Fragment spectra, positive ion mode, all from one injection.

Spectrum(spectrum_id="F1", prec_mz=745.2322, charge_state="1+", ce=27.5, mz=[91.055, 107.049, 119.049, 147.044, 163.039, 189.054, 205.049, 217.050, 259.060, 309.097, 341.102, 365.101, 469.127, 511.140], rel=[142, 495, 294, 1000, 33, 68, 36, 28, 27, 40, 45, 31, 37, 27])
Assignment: Likely formula C36H40O17 ([M+H]+, ion C36H41O17+). Class: Linear 1,3-diarylpropanoids.
Peak formulas, by exact mass: m/z 341.102 C19H17O6+; m/z 309.097 C15H17O7+; m/z 189.054 C11H9O3+; m/z 147.044 C9H7O2+; m/z 119.049 C8H7O+; m/z 107.049 C7H7O+; m/z 91.055 C7H7+

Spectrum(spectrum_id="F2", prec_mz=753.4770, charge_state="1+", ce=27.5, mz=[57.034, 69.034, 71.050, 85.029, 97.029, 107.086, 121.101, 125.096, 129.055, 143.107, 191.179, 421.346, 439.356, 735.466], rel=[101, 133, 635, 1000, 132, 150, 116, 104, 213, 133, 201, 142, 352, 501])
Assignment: Likely formula C41H68O12 ([M+H]+, ion C41H69O12+).
Peak formulas, by exact mass: m/z 735.466 C41H67O11+ (H2O lost); m/z 439.356 C30H47O2+; m/z 421.346 C30H45O+; m/z 191.179 C14H23+; m/z 143.107 C8H15O2+; m/z 129.055 C6H9O3+; m/z 125.096 C8H13O+; m/z 121.101 C9H13+; m/z 107.086 C8H11+; m/z 97.029 C5H5O2+; m/z 85.029 C4H5O2+; m/z 71.050 C4H7O+; m/z 69.034 C4H5O+; m/z 57.034 C3H5O+

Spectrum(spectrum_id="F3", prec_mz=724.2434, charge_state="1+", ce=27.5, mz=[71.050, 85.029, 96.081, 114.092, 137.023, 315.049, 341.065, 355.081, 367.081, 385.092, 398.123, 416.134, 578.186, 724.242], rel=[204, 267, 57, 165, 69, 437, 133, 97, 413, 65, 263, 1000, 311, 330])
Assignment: Likely formula C33H41NO17 ([M+H]+, ion C33H42NO17+). Class: Flavonoids.
Peak formulas, by exact mass: m/z 724.242 precursor; m/z 578.186 C27H32NO13+; m/z 416.134 C21H22NO8+; m/z 398.123 C21H20NO7+; m/z 385.092 C20H17O8+; m/z 367.081 C20H15O7+; m/z 341.065 C18H13O7+; m/z 315.049 C16H11O7+; m/z 137.023 C7H5O3+; m/z 114.092 C6H12NO+; m/z 96.081 C6H10N+; m/z 85.029 C4H5O2+; m/z 71.050 C4H7O+
Ranked candidates for C33H41NO17 [M+H]+: CC1OC(OCC2OC(Oc3c(-c4ccc(OCCN5CCOCC5)c(O)c4)oc4cc(O)cc(O)c4c3=O)C(O)C(O)C2O)C(O)C(O)C1O 0.30; Ethoxarutine, CC1OC(OCC2OC(Oc3c(-c4ccc(O)c(O)c4)oc4cc(OCCN5CCOCC5)cc(O)c4c3=O)C(O)C(O)C2O)C(O)C(O)C1O 0.22; CC1OC(OCC2OC(Oc3c(-c4ccc(O)c(O)c4)oc4c(CCN5CCOCC5)c(O)cc(O)c4c3=O)C(O)C(O)C2O)C(O)C(O)C1O 0.04; other 0.44

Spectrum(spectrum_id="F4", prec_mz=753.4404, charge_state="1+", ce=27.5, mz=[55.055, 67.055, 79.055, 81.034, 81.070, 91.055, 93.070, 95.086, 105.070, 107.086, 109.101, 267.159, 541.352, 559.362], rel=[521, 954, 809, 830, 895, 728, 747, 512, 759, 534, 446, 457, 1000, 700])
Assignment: The ion is C40H65O13+.
Peak formulas, by exact mass: m/z 559.362 C33H51O7+; m/z 541.352 C33H49O6+; m/z 267.159 C15H23O4+; m/z 109.101 C8H13+; m/z 107.086 C8H11+; m/z 105.070 C8H9+; m/z 95.086 C7H11+; m/z 93.070 C7H9+; m/z 91.055 C7H7+; m/z 81.070 C6H9+; m/z 81.034 C5H5O+; m/z 79.055 C6H7+; m/z 67.055 C5H7+; m/z 55.055 C4H7+

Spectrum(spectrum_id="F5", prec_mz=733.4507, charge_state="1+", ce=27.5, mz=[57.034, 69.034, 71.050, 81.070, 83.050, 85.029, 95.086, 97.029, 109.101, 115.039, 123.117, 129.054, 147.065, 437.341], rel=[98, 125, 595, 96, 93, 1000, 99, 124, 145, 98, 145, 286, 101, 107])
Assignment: Likely formula C41H64O11 ([M+H]+, ion C41H65O11+). Class: Prenol lipids.
Peak formulas, by exact mass: m/z 437.341 C30H45O2+; m/z 147.065 C6H11O4+; m/z 129.054 C6H9O3+; m/z 123.117 C9H15+; m/z 115.039 C5H7O3+; m/z 109.101 C8H13+; m/z 97.029 C5H5O2+; m/z 95.086 C7H11+; m/z 85.029 C4H5O2+; m/z 83.050 C5H7O+; m/z 81.070 C6H9+; m/z 71.050 C4H7O+; m/z 69.034 C4H5O+; m/z 57.034 C3H5O+

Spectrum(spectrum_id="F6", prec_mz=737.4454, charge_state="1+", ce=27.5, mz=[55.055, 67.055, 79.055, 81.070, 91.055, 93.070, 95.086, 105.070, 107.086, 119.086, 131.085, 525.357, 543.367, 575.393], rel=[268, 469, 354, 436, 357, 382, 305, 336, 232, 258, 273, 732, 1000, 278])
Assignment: The ion is C40H65O12+.
Peak formulas, by exact mass: m/z 575.393 C34H55O7+; m/z 543.367 C33H51O6+; m/z 525.357 C33H49O5+; m/z 131.085 C10H11+; m/z 119.086 C9H11+; m/z 107.086 C8H11+; m/z 105.070 C8H9+; m/z 95.086 C7H11+; m/z 93.070 C7H9+; m/z 91.055 C7H7+; m/z 81.070 C6H9+; m/z 79.055 C6H7+; m/z 67.055 C5H7+; m/z 55.055 C4H7+

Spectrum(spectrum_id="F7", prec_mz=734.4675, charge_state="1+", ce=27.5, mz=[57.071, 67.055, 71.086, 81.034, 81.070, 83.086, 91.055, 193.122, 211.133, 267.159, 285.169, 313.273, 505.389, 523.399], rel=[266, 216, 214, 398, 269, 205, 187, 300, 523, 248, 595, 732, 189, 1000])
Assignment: Likely formula C37H64O13 ([M+NH4]+, ion C37H68NO13+).
Peak formulas, by exact mass: m/z 523.399 C31H55O6+; m/z 505.389 C31H53O5+; m/z 313.273 C19H37O3+; m/z 285.169 C15H25O5+; m/z 267.159 C15H23O4+; m/z 211.133 C12H19O3+; m/z 193.122 C12H17O2+; m/z 91.055 C7H7+; m/z 83.086 C6H11+; m/z 81.070 C6H9+; m/z 81.034 C5H5O+; m/z 71.086 C5H11+; m/z 67.055 C5H7+; m/z 57.071 C4H9+
Ranked candidates for C37H64O13 [M+NH4]+: CCCCCCCCCCCCCCCC(=O)OCC(COC1OC(C(=O)O)C(O)C(O)C1O)OC(=O)CCCCCCCC(O)C=CC=O (in silico) 0.11; other 0.89

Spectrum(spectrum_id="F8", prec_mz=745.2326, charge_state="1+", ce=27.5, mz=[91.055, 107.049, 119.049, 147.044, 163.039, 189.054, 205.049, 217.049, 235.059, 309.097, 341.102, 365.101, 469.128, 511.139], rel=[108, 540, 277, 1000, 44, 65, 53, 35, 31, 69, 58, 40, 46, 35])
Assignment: Likely formula C36H40O17 ([M+H]+, ion C36H41O17+). Class: Linear 1,3-diarylpropanoids.
Peak formulas, by exact mass: m/z 341.102 C19H17O6+; m/z 309.097 C15H17O7+; m/z 205.049 C11H9O4+; m/z 189.054 C11H9O3+; m/z 163.039 C9H7O3+; m/z 147.044 C9H7O2+; m/z 119.049 C8H7O+; m/z 107.049 C7H7O+; m/z 91.055 C7H7+

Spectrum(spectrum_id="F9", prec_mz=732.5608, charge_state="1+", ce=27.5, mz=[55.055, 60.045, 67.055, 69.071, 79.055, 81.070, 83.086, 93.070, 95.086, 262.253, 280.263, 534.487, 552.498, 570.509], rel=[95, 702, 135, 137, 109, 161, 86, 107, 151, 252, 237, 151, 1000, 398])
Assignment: Likely formula C40H77NO10 ([M+H]+, ion C40H78NO10+). Class: Sphingolipids.
Peak formulas, by exact mass: m/z 570.509 C34H68NO5+; m/z 552.498 C34H66NO4+; m/z 280.263 C18H34NO+; m/z 262.253 C18H32N+; m/z 95.086 C7H11+; m/z 93.070 C7H9+; m/z 83.086 C6H11+; m/z 81.070 C6H9+; m/z 79.055 C6H7+; m/z 69.071 C5H9+; m/z 67.055 C5H7+; m/z 60.045 C2H6NO+; m/z 55.055 C4H7+

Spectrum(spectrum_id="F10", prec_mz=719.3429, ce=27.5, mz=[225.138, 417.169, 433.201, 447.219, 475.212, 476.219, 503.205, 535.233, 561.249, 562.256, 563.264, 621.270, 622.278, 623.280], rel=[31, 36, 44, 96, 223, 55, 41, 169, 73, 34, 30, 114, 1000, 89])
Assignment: No annotation.

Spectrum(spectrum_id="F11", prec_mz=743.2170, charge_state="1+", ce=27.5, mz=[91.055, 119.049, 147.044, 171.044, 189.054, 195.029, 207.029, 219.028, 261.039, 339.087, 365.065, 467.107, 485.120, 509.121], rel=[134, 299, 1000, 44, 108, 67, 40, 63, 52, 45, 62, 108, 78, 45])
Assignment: Likely formula C36H38O17 ([M+H]+, ion C36H39O17+).
Peak formulas, by exact mass: m/z 365.065 C20H13O7+; m/z 339.087 C19H15O6+; m/z 261.039 C13H9O6+; m/z 219.028 C11H7O5+; m/z 207.029 C10H7O5+; m/z 195.029 C9H7O5+; m/z 189.054 C11H9O3+; m/z 171.044 C11H7O2+; m/z 147.044 C9H7O2+; m/z 119.049 C8H7O+; m/z 91.055 C7H7+

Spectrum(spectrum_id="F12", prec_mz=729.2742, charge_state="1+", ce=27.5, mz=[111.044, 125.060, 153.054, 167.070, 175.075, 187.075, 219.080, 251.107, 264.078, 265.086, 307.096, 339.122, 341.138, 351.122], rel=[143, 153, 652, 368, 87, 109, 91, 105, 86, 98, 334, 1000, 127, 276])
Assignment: The ion is C37H45O15+.
Peak formulas, by exact mass: m/z 351.122 C21H19O5+; m/z 341.138 C20H21O5+; m/z 339.122 C20H19O5+; m/z 307.096 C19H15O4+; m/z 265.086 C17H13O3+; m/z 251.107 C17H15O2+; m/z 219.080 C16H11O+; m/z 187.075 C12H11O2+; m/z 175.075 C11H11O2+; m/z 167.070 C9H11O3+; m/z 153.054 C8H9O3+; m/z 125.060 C7H9O2+; m/z 111.044 C6H7O2+

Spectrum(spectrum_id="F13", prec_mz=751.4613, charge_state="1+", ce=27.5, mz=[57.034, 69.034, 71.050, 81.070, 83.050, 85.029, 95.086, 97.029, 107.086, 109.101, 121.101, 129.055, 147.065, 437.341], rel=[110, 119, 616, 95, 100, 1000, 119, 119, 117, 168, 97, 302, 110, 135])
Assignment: Likely formula C41H66O12 ([M+H]+, ion C41H67O12+). Class: Prenol lipids.
Peak formulas, by exact mass: m/z 437.341 C30H45O2+; m/z 147.065 C6H11O4+; m/z 129.055 C6H9O3+; m/z 121.101 C9H13+; m/z 109.101 C8H13+; m/z 107.086 C8H11+; m/z 97.029 C5H5O2+; m/z 95.086 C7H11+; m/z 85.029 C4H5O2+; m/z 83.050 C5H7O+; m/z 81.070 C6H9+; m/z 71.050 C4H7O+; m/z 69.034 C4H5O+; m/z 57.034 C3H5O+

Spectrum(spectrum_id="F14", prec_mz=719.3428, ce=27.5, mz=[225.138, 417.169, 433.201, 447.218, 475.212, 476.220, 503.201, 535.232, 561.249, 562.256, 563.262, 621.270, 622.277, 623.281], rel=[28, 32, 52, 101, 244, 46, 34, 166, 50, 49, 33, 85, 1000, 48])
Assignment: Unassigned.

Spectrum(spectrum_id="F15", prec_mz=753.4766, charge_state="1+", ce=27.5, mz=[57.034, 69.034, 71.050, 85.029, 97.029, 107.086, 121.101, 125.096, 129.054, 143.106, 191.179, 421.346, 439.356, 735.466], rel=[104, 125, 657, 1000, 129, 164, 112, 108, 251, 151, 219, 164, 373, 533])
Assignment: Likely formula C41H68O12 ([M+H]+, ion C41H69O12+).
Peak formulas, by exact mass: m/z 439.356 C30H47O2+; m/z 191.179 C14H23+; m/z 143.106 C8H15O2+; m/z 129.054 C6H9O3+; m/z 125.096 C8H13O+; m/z 121.101 C9H13+; m/z 107.086 C8H11+; m/z 97.029 C5H5O2+; m/z 85.029 C4H5O2+; m/z 71.050 C4H7O+; m/z 69.034 C4H5O+; m/z 57.034 C3H5O+

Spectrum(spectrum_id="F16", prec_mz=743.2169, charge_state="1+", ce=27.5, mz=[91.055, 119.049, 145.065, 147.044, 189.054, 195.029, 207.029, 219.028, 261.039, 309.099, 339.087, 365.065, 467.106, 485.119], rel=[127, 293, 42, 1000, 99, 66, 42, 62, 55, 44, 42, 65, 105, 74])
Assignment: Likely formula C36H38O17 ([M+H]+, ion C36H39O17+).
Peak formulas, by exact mass: m/z 365.065 C20H13O7+; m/z 339.087 C19H15O6+; m/z 219.028 C11H7O5+; m/z 207.029 C10H7O5+; m/z 195.029 C9H7O5+; m/z 189.054 C11H9O3+; m/z 147.044 C9H7O2+; m/z 145.065 C10H9O+; m/z 119.049 C8H7O+; m/z 91.055 C7H7+

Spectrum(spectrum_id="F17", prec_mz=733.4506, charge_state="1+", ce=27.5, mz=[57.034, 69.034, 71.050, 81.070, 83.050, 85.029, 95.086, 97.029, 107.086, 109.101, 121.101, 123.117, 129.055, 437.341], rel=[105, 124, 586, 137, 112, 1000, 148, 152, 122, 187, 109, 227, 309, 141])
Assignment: Likely formula C41H64O11 ([M+H]+, ion C41H65O11+). Class: Prenol lipids.
Peak formulas, by exact mass: m/z 437.341 C30H45O2+; m/z 129.055 C6H9O3+; m/z 123.117 C9H15+; m/z 121.101 C9H13+; m/z 109.101 C8H13+; m/z 107.086 C8H11+; m/z 97.029 C5H5O2+; m/z 95.086 C7H11+; m/z 85.029 C4H5O2+; m/z 83.050 C5H7O+; m/z 81.070 C6H9+; m/z 71.050 C4H7O+; m/z 69.034 C4H5O+; m/z 57.034 C3H5O+

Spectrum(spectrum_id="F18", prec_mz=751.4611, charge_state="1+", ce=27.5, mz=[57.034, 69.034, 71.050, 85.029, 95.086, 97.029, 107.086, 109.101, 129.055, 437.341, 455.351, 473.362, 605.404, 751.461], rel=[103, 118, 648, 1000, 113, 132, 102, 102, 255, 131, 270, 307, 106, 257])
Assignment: Likely formula C41H66O12 ([M+H]+, ion C41H67O12+). Class: Prenol lipids.
Peak formulas, by exact mass: m/z 751.461 precursor; m/z 605.404 C35H57O8+; m/z 473.362 C30H49O4+; m/z 455.351 C30H47O3+; m/z 437.341 C30H45O2+; m/z 129.055 C6H9O3+; m/z 109.101 C8H13+; m/z 107.086 C8H11+; m/z 97.029 C5H5O2+; m/z 95.086 C7H11+; m/z 85.029 C4H5O2+; m/z 71.050 C4H7O+; m/z 69.034 C4H5O+; m/z 57.034 C3H5O+

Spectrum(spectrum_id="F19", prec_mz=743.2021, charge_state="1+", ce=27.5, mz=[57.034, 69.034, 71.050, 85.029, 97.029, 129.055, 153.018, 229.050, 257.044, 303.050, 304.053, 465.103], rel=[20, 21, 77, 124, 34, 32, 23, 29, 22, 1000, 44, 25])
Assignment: The ion is C32H39O20+. Class: Flavonoids.
Peak formulas, by exact mass: m/z 303.050 C15H11O7+; m/z 85.029 C4H5O2+; m/z 71.050 C4H7O+

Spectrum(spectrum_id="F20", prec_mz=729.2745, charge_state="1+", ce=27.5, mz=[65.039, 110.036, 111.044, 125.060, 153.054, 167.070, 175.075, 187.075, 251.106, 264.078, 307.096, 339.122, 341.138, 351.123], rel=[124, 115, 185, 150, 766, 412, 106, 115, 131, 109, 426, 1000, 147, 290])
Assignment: The ion is C37H45O15+.
Peak formulas, by exact mass: m/z 351.123 C21H19O5+; m/z 341.138 C20H21O5+; m/z 339.122 C20H19O5+; m/z 307.096 C19H15O4+; m/z 264.078 C17H12O3+•; m/z 251.106 C17H15O2+; m/z 187.075 C12H11O2+; m/z 175.075 C11H11O2+; m/z 167.070 C9H11O3+; m/z 153.054 C8H9O3+; m/z 125.060 C7H9O2+; m/z 111.044 C6H7O2+; m/z 110.036 C6H6O2+•; m/z 65.039 C5H5+

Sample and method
Species named by the depositors: Ziziphus jujuba
MS platform: Q Exactive
Data set: Reference metabolome of Ziziphus jujuba, several tissues, redundant spectra removed
